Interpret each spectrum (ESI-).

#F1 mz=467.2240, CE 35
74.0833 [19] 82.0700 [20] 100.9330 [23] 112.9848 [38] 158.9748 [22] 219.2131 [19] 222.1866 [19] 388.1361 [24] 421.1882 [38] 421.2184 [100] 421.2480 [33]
Composition C22H34F3O7-; not identified further. Another ion of the same compound would help confirm this. RT = 1.7 min.
Annotated peaks: 112.9848 C2F3O2- | 158.9748 C2HF2O6- | 421.2184 C21H32F3O5- (loss of CH2O2)

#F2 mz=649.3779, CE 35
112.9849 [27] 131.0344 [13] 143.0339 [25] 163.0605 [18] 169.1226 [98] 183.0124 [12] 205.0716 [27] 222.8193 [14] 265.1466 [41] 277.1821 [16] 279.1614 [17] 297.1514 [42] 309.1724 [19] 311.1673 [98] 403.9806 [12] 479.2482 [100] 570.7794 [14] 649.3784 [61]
Composition C32H57O13-; not identified further. RT = 1.8 min.
Annotated peaks: 131.0344 C5H7O4- | 143.0339 C6H7O4- | 163.0605 C6H11O5- | 169.1226 C10H17O2- | 183.0124 C4H7O8- | 205.0716 C8H13O6- | 277.1821 C17H25O3- | 279.1614 C16H23O4- | 297.1514 C12H25O8- | 309.1724 C17H25O5- | 311.1673 C13H27O8- | 479.2482 C22H39O11- | 649.3784 C32H57O13- precursor

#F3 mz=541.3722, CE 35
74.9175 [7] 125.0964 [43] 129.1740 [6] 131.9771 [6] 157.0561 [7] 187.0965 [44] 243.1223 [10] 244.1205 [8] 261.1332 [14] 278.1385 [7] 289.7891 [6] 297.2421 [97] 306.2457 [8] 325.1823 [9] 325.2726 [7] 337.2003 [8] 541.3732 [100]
Likely formula C30H54O8 ([M-H]-, ion C30H53O8-). RT = 1.9 min.
Annotated peaks: 125.0964 C8H13O- | 187.0965 C9H15O4- | 243.1223 C12H19O5- | 261.1332 C12H21O6- | 297.2421 C18H33O3- | 325.1823 C14H29O8- | 325.2726 C20H37O3- | 337.2003 C19H29O5- | 541.3732 C30H53O8- precursor

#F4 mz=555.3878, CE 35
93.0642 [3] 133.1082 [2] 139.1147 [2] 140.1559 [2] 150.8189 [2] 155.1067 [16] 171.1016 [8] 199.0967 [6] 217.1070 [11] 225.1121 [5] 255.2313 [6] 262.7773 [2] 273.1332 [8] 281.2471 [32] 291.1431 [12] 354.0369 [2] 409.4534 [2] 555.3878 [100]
Composition C31H55O8-; not identified further. RT = 2.2 min.
Annotated peaks: 155.1067 C9H15O2- | 171.1016 C9H15O3- | 199.0967 C10H15O4- | 217.1070 C10H17O5- | 225.1121 C12H17O4- | 255.2313 C16H31O2- | 273.1332 C13H21O6- | 281.2471 C18H33O2- | 291.1431 C13H23O7- | 555.3878 C31H55O8- precursor

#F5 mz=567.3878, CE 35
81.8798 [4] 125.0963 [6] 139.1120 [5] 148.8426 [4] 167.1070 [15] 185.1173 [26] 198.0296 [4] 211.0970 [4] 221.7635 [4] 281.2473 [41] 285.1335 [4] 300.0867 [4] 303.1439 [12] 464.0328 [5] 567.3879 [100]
Likely formula C32H56O8 ([M-H]-, ion C32H55O8-). RT = 2.2 min.
Annotated peaks: 125.0963 C8H13O- | 139.1120 C9H15O- | 167.1070 C10H15O2- | 185.1173 C10H17O3- | 211.0970 C11H15O4- | 281.2473 C18H33O2- | 285.1335 C14H21O6- | 303.1439 C14H23O7- | 567.3879 C32H55O8- precursor

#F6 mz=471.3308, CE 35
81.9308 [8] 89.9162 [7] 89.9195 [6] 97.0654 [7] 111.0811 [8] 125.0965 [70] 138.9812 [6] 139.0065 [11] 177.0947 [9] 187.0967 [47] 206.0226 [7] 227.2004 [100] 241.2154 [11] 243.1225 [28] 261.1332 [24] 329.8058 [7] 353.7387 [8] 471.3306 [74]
Composition C26H47O7-; not identified further. Class: Glycerolipids. RT = 2.3 min.
Annotated peaks: 97.0654 C6H9O- | 111.0811 C7H11O- | 125.0965 C8H13O- | 187.0967 C9H15O4- | 227.2004 C14H27O2- | 241.2154 C15H29O2- | 243.1225 C12H19O5- | 261.1332 C12H21O6- | 471.3306 C26H47O7- precursor

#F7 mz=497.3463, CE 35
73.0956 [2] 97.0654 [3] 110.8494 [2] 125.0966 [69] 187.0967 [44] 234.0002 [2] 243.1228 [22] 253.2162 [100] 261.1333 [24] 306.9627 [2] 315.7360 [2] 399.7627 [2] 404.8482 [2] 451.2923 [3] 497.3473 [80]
Composition C28H49O7-; not identified further. Class: Glycerolipids. RT = 2.3 min.
Annotated peaks: 125.0966 C8H13O- | 187.0967 C9H15O4- | 243.1228 C12H19O5- | 253.2162 C16H29O2- | 261.1333 C12H21O6- | 497.3473 C28H49O7- precursor

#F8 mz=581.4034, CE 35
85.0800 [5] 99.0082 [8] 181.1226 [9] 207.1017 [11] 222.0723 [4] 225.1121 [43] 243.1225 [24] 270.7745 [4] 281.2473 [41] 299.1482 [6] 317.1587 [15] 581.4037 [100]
Likely formula C33H58O8 ([M-H]-, ion C33H57O8-). RT = 2.4 min.
Annotated peaks: 99.0082 C4H3O3- | 181.1226 C11H17O2- | 207.1017 C12H15O3- | 225.1121 C12H17O4- | 243.1225 C12H19O5- | 281.2473 C18H33O2- | 299.1482 C15H23O6- | 317.1587 C15H25O7- | 581.4037 C33H57O8- precursor

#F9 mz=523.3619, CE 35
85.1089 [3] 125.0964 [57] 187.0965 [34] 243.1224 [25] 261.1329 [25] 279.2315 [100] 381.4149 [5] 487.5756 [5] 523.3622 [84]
Composition C30H51O7-; not identified further. Class: Glycerolipids. RT = 2.4 min.
Annotated peaks: 125.0964 C8H13O- | 187.0965 C9H15O4- | 243.1224 C12H19O5- | 261.1329 C12H21O6- | 279.2315 C18H31O2- | 523.3622 C30H51O7- precursor

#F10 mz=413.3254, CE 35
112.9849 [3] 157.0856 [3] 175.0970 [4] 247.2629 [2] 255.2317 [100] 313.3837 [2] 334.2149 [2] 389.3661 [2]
Composition C24H45O5-; not identified further. RT = 2.5 min.
Annotated peaks: 255.2317 C16H31O2-

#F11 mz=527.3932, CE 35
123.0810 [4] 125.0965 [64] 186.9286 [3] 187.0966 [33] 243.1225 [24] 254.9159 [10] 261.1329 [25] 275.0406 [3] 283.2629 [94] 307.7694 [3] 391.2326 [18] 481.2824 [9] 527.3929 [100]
Composition C30H55O7-; not identified further. Class: Glycerolipids. RT = 3.1 min.
Annotated peaks: 125.0965 C8H13O- | 187.0966 C9H15O4- | 243.1225 C12H19O5- | 261.1329 C12H21O6- | 283.2629 C18H35O2- | 527.3929 C30H55O7- precursor

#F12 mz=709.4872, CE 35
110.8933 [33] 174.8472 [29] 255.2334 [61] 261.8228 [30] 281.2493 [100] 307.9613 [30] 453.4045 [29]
Composition C38H70NaO10-; not identified further. Another ion of the same compound would help confirm this. RT = 3.4 min.
Annotated peaks: 255.2334 C16H31O2- | 281.2493 C18H33O2- | 453.4045 C30H54NaO-

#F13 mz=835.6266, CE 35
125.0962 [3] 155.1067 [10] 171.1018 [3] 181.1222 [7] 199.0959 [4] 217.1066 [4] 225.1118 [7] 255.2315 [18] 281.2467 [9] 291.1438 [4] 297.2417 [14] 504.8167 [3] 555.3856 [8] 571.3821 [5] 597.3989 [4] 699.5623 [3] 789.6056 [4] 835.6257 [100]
Composition C49H87O10-; not identified further. RT = 3.9 min.
Annotated peaks: 125.0962 C8H13O- | 155.1067 C9H15O2- | 171.1018 C9H15O3- | 181.1222 C11H17O2- | 199.0959 C10H15O4- | 217.1066 C10H17O5- | 225.1118 C12H17O4- | 255.2315 C16H31O2- | 281.2467 C18H33O2- | 291.1438 C13H23O7- | 297.2417 C18H33O3- | 555.3856 C31H55O8- | 571.3821 C31H55O9- | 597.3989 C33H57O9- | 835.6257 C49H87O10- precursor

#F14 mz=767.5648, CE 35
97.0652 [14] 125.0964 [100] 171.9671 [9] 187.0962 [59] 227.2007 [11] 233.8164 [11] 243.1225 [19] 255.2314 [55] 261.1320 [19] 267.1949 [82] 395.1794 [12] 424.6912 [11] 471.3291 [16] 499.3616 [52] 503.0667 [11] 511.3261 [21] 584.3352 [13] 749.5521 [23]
Composition C44H79O10-; not identified further. RT = 4.0 min.
Annotated peaks: 97.0652 C6H9O- | 125.0964 C8H13O- | 187.0962 C9H15O4- | 227.2007 C14H27O2- | 243.1225 C12H19O5- | 255.2314 C16H31O2- | 261.1320 C12H21O6- | 267.1949 C16H27O3- | 471.3291 C26H47O7- | 499.3616 C28H51O7- | 511.3261 C28H47O8- | 749.5521 C44H77O9- (loss of H2O)

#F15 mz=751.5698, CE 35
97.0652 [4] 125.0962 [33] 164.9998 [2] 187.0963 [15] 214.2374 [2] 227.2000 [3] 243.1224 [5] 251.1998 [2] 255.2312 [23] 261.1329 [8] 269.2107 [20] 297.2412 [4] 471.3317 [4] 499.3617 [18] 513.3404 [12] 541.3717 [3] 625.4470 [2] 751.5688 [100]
Likely formula C44H80O9 ([M-H]-, ion C44H79O9-). RT = 4.2 min.
Annotated peaks: 97.0652 C6H9O- | 125.0962 C8H13O- | 187.0963 C9H15O4- | 227.2000 C14H27O2- | 243.1224 C12H19O5- | 251.1998 C16H27O2- | 255.2312 C16H31O2- | 261.1329 C12H21O6- | 269.2107 C16H29O3- | 297.2412 C18H33O3- | 471.3317 C26H47O7- | 499.3617 C28H51O7- | 513.3404 C28H49O8- | 541.3717 C30H53O8- | 751.5688 C44H79O9- precursor

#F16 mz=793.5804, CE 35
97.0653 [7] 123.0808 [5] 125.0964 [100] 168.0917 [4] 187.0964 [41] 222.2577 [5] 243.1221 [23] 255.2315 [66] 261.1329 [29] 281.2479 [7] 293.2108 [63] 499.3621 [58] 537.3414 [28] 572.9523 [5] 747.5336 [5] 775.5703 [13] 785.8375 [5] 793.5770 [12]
Composition C46H81O10-; not identified further. Class: Glycerolipids. RT = 4.3 min.
Annotated peaks: 97.0653 C6H9O- | 123.0808 C8H11O- | 125.0964 C8H13O- | 187.0964 C9H15O4- | 243.1221 C12H19O5- | 255.2315 C16H31O2- | 261.1329 C12H21O6- | 281.2479 C18H33O2- | 293.2108 C18H29O3- | 499.3621 C28H51O7- | 537.3414 C30H49O8- | 747.5336 C44H75O9- (loss of C2H6O) | 775.5703 C46H79O9- (loss of H2O) | 793.5770 C46H81O10- precursor

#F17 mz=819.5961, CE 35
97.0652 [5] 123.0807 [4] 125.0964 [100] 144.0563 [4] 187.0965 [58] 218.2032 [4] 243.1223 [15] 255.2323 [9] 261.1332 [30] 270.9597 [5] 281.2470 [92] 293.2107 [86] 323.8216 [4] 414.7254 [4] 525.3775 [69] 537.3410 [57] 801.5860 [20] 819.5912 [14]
Composition C48H83O10-; not identified further. Class: Glycerolipids. RT = 4.4 min.
Annotated peaks: 97.0652 C6H9O- | 123.0807 C8H11O- | 125.0964 C8H13O- | 187.0965 C9H15O4- | 243.1223 C12H19O5- | 255.2323 C16H31O2- | 261.1332 C12H21O6- | 281.2470 C18H33O2- | 293.2107 C18H29O3- | 525.3775 C30H53O7- | 537.3410 C30H49O8- | 801.5860 C48H81O9- (loss of H2O) | 819.5912 C48H83O10- precursor

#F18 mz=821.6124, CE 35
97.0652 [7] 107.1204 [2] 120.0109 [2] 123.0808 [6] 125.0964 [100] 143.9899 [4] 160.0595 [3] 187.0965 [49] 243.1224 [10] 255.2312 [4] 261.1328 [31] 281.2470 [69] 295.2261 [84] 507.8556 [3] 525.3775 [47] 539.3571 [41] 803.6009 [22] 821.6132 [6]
Composition C48H85O10-; not identified further. RT = 5.0 min.
Annotated peaks: 97.0652 C6H9O- | 123.0808 C8H11O- | 125.0964 C8H13O- | 187.0965 C9H15O4- | 243.1224 C12H19O5- | 255.2312 C16H31O2- | 261.1328 C12H21O6- | 281.2470 C18H33O2- | 295.2261 C18H31O3- | 525.3775 C30H53O7- | 539.3571 C30H51O8- | 803.6009 C48H83O9- (loss of H2O) | 821.6132 C48H85O10- precursor

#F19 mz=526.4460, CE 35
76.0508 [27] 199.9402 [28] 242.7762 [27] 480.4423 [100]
Composition C31H60NO5-; not identified further. RT = 5.7 min.
Annotated peaks: 480.4423 C30H58NO3- (loss of CH2O2)

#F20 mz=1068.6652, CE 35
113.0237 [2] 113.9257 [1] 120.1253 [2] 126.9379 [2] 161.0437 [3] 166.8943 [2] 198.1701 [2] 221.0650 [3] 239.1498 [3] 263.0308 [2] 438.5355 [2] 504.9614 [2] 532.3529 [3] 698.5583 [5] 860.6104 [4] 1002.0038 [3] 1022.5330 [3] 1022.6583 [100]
Composition C53H98NO20-; not identified further. Class: Sphingolipids. RT = 6.1 min.
Annotated peaks: 698.5583 C40H76NO8- | 860.6104 C46H86NO13- | 1022.6583 C52H96NO18- (loss of CH2O2)

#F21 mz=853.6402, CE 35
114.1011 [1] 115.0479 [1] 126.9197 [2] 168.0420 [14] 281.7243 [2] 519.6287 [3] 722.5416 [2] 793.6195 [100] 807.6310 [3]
Composition C48H90N2O8P-; not identified further. RT = 7.7 min.
Annotated peaks: 168.0420 C4H11NO4P- | 793.6195 C46H86N2O6P- (loss of C2H4O2)

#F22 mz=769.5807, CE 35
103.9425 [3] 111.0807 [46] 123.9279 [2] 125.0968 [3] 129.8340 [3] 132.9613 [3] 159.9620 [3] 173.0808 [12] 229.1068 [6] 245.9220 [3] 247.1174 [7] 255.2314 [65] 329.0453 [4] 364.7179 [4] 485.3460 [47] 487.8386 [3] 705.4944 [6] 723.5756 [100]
Composition C44H81O10-; not identified further. Class: Glycerolipids. RT = 8.1 min.
Annotated peaks: 111.0807 C7H11O- | 173.0808 C8H13O4- | 229.1068 C11H17O5- | 247.1174 C11H19O6- | 255.2314 C16H31O2- | 485.3460 C27H49O7- | 723.5756 C43H79O8- (loss of CH2O2)

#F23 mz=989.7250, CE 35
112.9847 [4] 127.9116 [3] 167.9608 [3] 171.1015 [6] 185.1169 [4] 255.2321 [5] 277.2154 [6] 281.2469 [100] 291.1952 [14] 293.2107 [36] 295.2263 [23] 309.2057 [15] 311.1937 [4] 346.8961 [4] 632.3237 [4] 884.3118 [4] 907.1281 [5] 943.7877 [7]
Not annotated. RT = 8.1 min

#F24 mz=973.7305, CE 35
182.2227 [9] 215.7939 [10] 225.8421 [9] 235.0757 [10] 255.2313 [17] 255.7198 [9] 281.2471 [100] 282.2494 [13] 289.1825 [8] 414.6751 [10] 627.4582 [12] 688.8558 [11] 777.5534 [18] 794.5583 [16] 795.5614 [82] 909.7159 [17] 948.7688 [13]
Composition C58H101O11-; not identified further. RT = 8.7 min.
Annotated peaks: 235.0757 C16H11O2- | 255.2313 C16H31O2- | 281.2471 C18H33O2- | 289.1825 C18H25O3- | 627.4582 C39H63O6- | 777.5534 C45H77O10- | 795.5614 C45H79O11- | 909.7159 C57H97O8- (loss of CH2O2 + H2O)

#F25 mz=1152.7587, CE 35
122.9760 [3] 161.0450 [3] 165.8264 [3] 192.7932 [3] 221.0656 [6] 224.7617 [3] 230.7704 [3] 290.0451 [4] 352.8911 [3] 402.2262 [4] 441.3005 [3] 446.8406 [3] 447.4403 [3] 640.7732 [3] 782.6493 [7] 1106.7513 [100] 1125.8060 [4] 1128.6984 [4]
Composition C59H110NO20-; not identified further. Class: Sphingolipids. RT = 8.7 min.
Annotated peaks: 221.0656 C8H13O7- | 782.6493 C46H88NO8- | 1106.7513 C58H108NO18- (loss of CH2O2)

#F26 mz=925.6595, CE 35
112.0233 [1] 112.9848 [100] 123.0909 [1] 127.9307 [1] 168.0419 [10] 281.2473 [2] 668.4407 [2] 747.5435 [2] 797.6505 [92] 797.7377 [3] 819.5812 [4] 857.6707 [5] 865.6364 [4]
Composition C49H95N2NaO10P-; not identified further. Another ion of the same compound would help confirm this. RT = 9.0 min.
Annotated peaks: 112.9848 C2H2NaO4-

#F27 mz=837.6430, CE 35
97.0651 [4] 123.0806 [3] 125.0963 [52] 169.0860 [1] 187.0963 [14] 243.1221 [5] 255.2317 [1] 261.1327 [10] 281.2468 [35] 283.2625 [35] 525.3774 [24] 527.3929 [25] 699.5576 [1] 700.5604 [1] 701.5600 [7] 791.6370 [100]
Composition C49H89O10-; not identified further. Class: Glycerolipids. RT = 9.1 min.
Annotated peaks: 97.0651 C6H9O- | 125.0963 C8H13O- | 187.0963 C9H15O4- | 243.1221 C12H19O5- | 261.1327 C12H21O6- | 281.2468 C18H33O2- | 283.2625 C18H35O2- | 525.3774 C30H53O7- | 527.3929 C30H55O7- | 701.5600 C40H77O9- | 791.6370 C48H87O8- (loss of CH2O2)

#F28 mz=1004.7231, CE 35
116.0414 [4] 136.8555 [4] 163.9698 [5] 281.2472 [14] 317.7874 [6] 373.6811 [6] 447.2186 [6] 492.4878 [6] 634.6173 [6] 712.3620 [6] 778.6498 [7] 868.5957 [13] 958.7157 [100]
Composition C54H102NO15-; not identified further. Class: Sphingolipids. RT = 9.2 min.
Annotated peaks: 281.2472 C18H33O2- | 634.6173 C41H80NO3- | 778.6498 C47H88NO7- | 868.5957 C44H86NO15- | 958.7157 C53H100NO13- (loss of CH2O2)

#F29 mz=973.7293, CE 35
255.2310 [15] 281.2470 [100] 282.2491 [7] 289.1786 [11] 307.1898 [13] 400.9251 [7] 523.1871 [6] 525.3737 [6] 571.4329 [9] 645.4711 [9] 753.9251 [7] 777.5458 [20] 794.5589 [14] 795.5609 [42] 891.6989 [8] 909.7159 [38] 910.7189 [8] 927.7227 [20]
Composition C58H101O11-; not identified further. RT = 9.4 min.
Annotated peaks: 255.2310 C16H31O2- | 281.2470 C18H33O2- | 289.1786 C18H25O3- | 307.1898 C18H27O4- | 571.4329 C36H59O5- | 645.4711 C39H65O7- | 777.5458 C45H77O10- | 795.5609 C45H79O11- | 891.6989 C57H95O7- (loss of CH6O4) | 909.7159 C57H97O8- (loss of CH2O2 + H2O) | 927.7227 C57H99O9- (loss of CH2O2)

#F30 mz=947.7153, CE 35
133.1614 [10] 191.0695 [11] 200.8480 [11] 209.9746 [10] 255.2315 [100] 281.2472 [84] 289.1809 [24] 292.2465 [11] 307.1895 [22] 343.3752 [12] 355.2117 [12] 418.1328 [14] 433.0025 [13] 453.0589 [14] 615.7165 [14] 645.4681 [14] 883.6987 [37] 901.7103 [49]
Composition C56H99O11-; not identified further. RT = 9.5 min.
Annotated peaks: 191.0695 C11H11O3- | 255.2315 C16H31O2- | 281.2472 C18H33O2- | 289.1809 C18H25O3- | 307.1895 C18H27O4- | 355.2117 C19H31O6- | 645.4681 C39H65O7- | 883.6987 C55H95O8- (loss of CH2O2 + H2O) | 901.7103 C55H97O9- (loss of CH2O2)

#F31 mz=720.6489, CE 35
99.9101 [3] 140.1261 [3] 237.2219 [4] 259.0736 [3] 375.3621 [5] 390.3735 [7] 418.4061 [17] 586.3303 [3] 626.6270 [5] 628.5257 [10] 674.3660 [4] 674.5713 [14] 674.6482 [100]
[M+HCOO]- of Cer 44:2;O2, C44H85NO3. RT = 10.4 min.
Annotated peaks: 237.2219 C16H29O- | 375.3621 C26H47O- | 390.3735 C26H48NO- | 418.4061 C28H52NO- | 626.6270 C43H80NO- (loss of C2H6O4) | 674.6482 C44H84NO3- (loss of CH2O2)

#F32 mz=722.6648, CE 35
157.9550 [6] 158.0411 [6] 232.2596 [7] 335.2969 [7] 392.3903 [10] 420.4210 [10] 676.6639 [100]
Composition C45H88NO5-; not identified further. Class: Sphingolipids. RT = 11.0 min.
Annotated peaks: 335.2969 C22H39O2- | 392.3903 C26H50NO- | 420.4210 C28H54NO- | 676.6639 C44H86NO3- (loss of CH2O2)

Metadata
Source: Homo sapiens
MS platform: Obitrap ID-X Tribrid
Method: HILIC, negative ESI, metabolomics
Decomposition stage: Fresh
Material: tibial bone
Clinical group: deceased body donor
Time: 2-10 days (fresh, pre-placement)
Dataset: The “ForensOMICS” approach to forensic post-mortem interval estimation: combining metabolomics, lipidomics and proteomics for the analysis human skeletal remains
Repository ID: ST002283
